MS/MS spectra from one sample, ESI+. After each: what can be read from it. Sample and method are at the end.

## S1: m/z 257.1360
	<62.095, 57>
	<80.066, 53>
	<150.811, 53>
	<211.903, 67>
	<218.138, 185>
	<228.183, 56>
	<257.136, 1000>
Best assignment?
No confident match or formula. Eluted at 1617 s.

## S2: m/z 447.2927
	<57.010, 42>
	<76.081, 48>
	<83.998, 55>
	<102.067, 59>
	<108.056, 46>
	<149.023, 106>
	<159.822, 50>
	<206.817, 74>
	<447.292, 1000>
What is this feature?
Unassigned. Eluted at 1630 s.

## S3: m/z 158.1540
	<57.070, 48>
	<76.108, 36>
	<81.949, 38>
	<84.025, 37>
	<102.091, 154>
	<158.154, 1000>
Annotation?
Ion C9H20NO+, likely [M+H]+ of C9H19NO; structure open. Estimated probability 0.92. Eluted at 1632 s.
Peaks:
158.154 precursor
102.091 C5H12NO+ (loss of C4H8)
57.070 C4H9+ (loss of C5H11NO)
Candidates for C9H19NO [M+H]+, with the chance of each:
N,N-dibutylformamide, CCCCN(C=O)CCCC (0.28)
N-tert-butyl-2,2-dimethylpropanamide, CC(C)(C)NC(=O)C(C)(C)C (0.04)
other (0.68)

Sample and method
Source given for the study: environmental samples
Study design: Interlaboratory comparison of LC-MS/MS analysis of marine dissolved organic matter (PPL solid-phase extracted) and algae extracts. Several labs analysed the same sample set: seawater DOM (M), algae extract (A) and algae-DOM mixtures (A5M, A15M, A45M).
Extract: PPL solid-phase extraction
Material: algae extract 5% in marine DOM
Method: laboratory 24
Study: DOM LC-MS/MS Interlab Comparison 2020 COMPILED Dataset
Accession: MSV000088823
